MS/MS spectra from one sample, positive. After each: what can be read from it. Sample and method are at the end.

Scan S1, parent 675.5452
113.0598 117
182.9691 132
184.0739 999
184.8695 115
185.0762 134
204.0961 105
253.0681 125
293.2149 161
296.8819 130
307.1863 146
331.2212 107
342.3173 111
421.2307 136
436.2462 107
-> Lipid: SM 32:1;O2 (C37H75N2O6P, [M+H]+). It comes off at 6.4 min.
Peak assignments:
342.3173: C24H40N+
113.0598: C6H9O2+

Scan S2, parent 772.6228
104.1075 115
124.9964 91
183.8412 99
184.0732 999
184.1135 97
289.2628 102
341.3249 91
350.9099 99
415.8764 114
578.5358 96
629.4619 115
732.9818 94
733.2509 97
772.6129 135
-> Level 3: PC O-36:2 | C44H86NO7P | [M+H]+. It comes off at 6.5 min.
Peak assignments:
772.6129: C44H87NO7P+ precursor
104.1075: C5H14NO+

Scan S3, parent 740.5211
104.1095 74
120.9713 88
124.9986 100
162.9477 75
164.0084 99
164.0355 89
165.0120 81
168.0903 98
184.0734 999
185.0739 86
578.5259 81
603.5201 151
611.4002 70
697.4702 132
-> Ion formula probably C41H75NO8P+. Estimated probability 0.81. It comes off at 7.3 min.
Peak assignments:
697.4702: C38H68NO8P+•

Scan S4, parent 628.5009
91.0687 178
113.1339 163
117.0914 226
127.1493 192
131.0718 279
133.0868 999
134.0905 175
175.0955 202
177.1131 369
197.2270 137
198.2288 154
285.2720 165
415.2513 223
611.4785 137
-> Ion formula C32H70NO10+; adduct and structure open. Likely class: Organooxygen compounds. Estimated probability 0.92. It comes off at 7.6 min.
Peak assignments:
415.2513: C18H39O10+
197.2270: C14H29+
177.1131: C8H17O4+
175.0955: C8H15O4+
133.0868: C6H13O3+
117.0914: C6H13O2+

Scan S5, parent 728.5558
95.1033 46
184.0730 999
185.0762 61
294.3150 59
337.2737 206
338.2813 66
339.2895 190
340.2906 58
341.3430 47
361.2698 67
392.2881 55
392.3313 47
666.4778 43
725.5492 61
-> Ion formula C41H79NO7P+; adduct and structure open. Likely class: Glycerophospholipids. Estimated probability 1.00. It comes off at 7.9 min.
Peak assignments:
392.3313: C28H42N+
341.3430: C22H45O2+
339.2895: C21H39O3+
338.2813: C17H41NO3P+
337.2737: C21H37O3+
294.3150: C20H40N+

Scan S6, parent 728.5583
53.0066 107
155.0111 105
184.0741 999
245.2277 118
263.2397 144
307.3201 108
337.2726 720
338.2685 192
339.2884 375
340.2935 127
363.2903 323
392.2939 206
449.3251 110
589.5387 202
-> Ion formula probably C41H79NO7P+. Likely class: Glycerophospholipids. Estimated probability 0.74. It comes off at 9.5 min.
Peak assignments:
363.2903: C23H39O3+
339.2884: C21H39O3+
338.2685: C20H36NO3+
337.2726: C21H37O3+
245.2277: C18H29+
155.0111: C3H8O5P+

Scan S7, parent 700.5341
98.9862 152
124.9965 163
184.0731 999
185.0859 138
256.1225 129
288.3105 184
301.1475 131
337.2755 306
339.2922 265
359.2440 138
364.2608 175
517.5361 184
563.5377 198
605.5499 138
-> Unassigned. It comes off at 9.6 min.

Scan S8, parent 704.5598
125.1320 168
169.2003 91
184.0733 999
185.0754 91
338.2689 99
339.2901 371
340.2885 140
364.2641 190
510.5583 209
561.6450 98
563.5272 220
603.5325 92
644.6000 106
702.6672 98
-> Level 3: PC O-31:1 | C39H78NO7P | [M+H]+. Sum composition; the individual chains are not resolved. It comes off at 9.7 min.
Peak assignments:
603.5325: C39H71O4+
510.5583: C34H72NO+
364.2641: C25H34NO+
339.2901: C21H39O3+
338.2689: C20H36NO3+
125.1320: C9H17+

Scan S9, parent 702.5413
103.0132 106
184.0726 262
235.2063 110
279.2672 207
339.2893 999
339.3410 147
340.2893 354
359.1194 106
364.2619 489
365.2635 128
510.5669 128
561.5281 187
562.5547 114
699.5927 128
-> Ion formula C39H77NO7P+; adduct and structure open. Estimated probability 0.94. It comes off at 10.3 min.
Peak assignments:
562.5547: C37H72NO2+
339.2893: C21H39O3+
279.2672: C19H35O+
235.2063: C16H27O+

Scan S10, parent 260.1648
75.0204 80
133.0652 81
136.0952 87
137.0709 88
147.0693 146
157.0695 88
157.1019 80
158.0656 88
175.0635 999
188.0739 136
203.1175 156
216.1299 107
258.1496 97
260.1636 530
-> C16H22NO2+; most likely C16H21NO2 as [M+H]+. No structure assigned. Likely class: Quinolines and derivatives. Estimated probability 0.92. It comes off at 11.7 min.
Peak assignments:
260.1636: C16H22NO2+ precursor
175.0635: C10H9NO2+•
157.1019: C12H13+
133.0652: C9H9O+
Candidates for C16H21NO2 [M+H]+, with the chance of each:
2-heptyl-3-hydroxy-4(1H)-Quinolone, CCCCCCCc1nc2ccccc2c(O)c1O: 0.21
not listed: 0.79

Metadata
Instrument: maXis
Run type: blank
Study: WinCF pH Experiments
